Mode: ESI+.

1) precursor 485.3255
69.0705 : 14 [C5H9+]; 107.0858 : 8 [C8H11+]; 109.1014 : 23 [C8H13+]; 125.0961 : 15 [C8H13O+]; 127.1117 : 31 [C8H15O+]; 135.0804 : 13 [C9H11O+]; 147.1166 : 12 [C11H15+]; 151.1117 : 12 [C10H15O+]; 159.1165 : 4 [C12H15+]; 175.1114 : 4 [C12H15O+]; 187.1124 : 7 [C13H15O+]; 189.1273 : 20 [C13H17O+]; 263.1790 : 6 [C20H23+]; 281.1889 : 5 [C20H25O+]; 283.1689 : 5 [C19H23O2+]; 323.2000 : 10 [C22H27O2+]; 341.2109 : 7 [C22H29O3+]; 389.2823 : 6 [C28H37O+ (C2H8O4 lost)]; 407.2947 : 6 [C28H39O2+ (C2H6O3 lost)]; 449.3018 : 8; 467.3151 : 59 [C30H43O4+ (H2O lost)]; 485.3254 : 100 [C30H45O5+ (precursor)]
Which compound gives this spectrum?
Ion formula C30H45O5+; adduct and structure open. Class: Steroids and steroid derivatives. Confidence 1.00. RT 7.0 min.

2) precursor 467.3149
69.0705 : 23 [C5H9+]; 95.0858 : 10 [C7H11+]; 97.0648 : 8 [C6H9O+]; 107.0857 : 9 [C8H11+]; 109.1012 : 33 [C8H13+]; 125.0956 : 16 [C8H13O+]; 127.1117 : 29 [C8H15O+]; 135.0804 : 16 [C9H11O+]; 145.1008 : 8 [C11H13+]; 147.1166 : 27 [C11H15+]; 161.1328 : 11 [C12H17+]; 189.1272 : 30 [C13H17O+]; 263.1785 : 25 [C20H23+]; 281.1882 : 11; 305.1890 : 14 [C22H25O+]; 323.2012 : 14 [C22H27O2+]; 389.2827 : 18 [C28H37O+ (C2H6O3 lost)]; 407.2936 : 24 [C28H39O2+ (C2H4O2 lost)]; 425.3037 : 18 [C28H41O3+ (C2H2O lost)]; 431.2941 : 10 [C30H39O2+ (2 H2O lost)]; 449.3045 : 25 [C30H41O3+ (H2O lost)]; 467.3148 : 100 [C30H43O4+ (precursor)]
What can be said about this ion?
Ion formula C30H43O4+; adduct and structure open. Class: Steroids and steroid derivatives. Confidence 0.99. RT 7.0 min.

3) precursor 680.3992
69.0705 : 10 [C5H9+]; 147.1167 : 10 [C11H15+]; 149.0956 : 7 [C10H13O+]; 153.0906 : 9 [C9H13O2+]; 175.1117 : 10 [C12H15O+]; 189.1272 : 23 [C13H17O+]; 191.1427 : 7 [C13H19O+]; 249.1474 : 6; 263.1794 : 9 [C20H23+]; 337.2155 : 57 [C23H29O2+]; 351.2316 : 7 [C24H31O2+]; 355.2260 : 52 [C23H31O3+]; 369.2412 : 6 [C24H33O3+]; 373.2358 : 14 [C23H33O4+]; 379.2263 : 30; 387.2516 : 8 [C24H35O4+]; 397.2367 : 76 [C25H33O4+]; 415.2472 : 100 [C25H35O5+]; 433.2573 : 10 [C25H37O6+]; 441.2990 : 7 [C28H41O4+]; 465.2992 : 7; 483.3097 : 36 [C30H43O5+]
What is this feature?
Ion C36H58NO11+, likely [M+NH4]+ of C36H54O11; structure open. Confidence 0.97. RT 7.0 min.

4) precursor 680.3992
69.0706 : 9 [C5H9+]; 137.0595 : 6 [C8H9O2+]; 153.0911 : 11 [C9H13O2+]; 175.1116 : 9 [C12H15O+]; 189.1273 : 19 [C13H17O+]; 191.1428 : 7 [C13H19O+]; 263.1791 : 8 [C20H23+]; 305.1892 : 6 [C22H25O+]; 311.1275 : 6 [C19H19O4+]; 337.2158 : 52 [C23H29O2+]; 351.2308 : 8 [C24H31O2+]; 355.2263 : 56 [C23H31O3+]; 369.2431 : 9 [C24H33O3+]; 373.2384 : 15 [C23H33O4+]; 379.2260 : 28; 387.2531 : 7 [C24H35O4+]; 397.2368 : 69 [C25H33O4+]; 415.2473 : 100 [C25H35O5+]; 433.2570 : 9 [C25H37O6+]; 441.3009 : 10 [C28H41O4+]; 465.2994 : 7; 483.3095 : 50 [C30H43O5+]
Which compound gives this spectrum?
Ion C36H58NO11+, likely [M+NH4]+ of C36H54O11; structure open. Confidence 0.97. RT 7.0 min.

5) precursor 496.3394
86.0969 : 5 [C5H12N+]; 104.1072 : 83 [C5H14NO+]; 184.0731 : 100 [C5H15NO4P+]; 478.3276 : 13 [C24H49NO6P+ (H2O lost)]; 496.3399 : 36 [C24H51NO7P+ (precursor)]
Annotation?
Lipid: LPC 16:0 (C24H50NO7P, [M+H]+). RT 7.0 min.

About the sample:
Organism: Veronicastrum virginicum
MS platform: Orbitrap Fusion
Study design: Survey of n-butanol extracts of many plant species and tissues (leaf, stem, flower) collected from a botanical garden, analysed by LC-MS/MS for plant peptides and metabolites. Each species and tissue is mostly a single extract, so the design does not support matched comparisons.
Setting: botanical garden, adult live plants
Material: stem
Title: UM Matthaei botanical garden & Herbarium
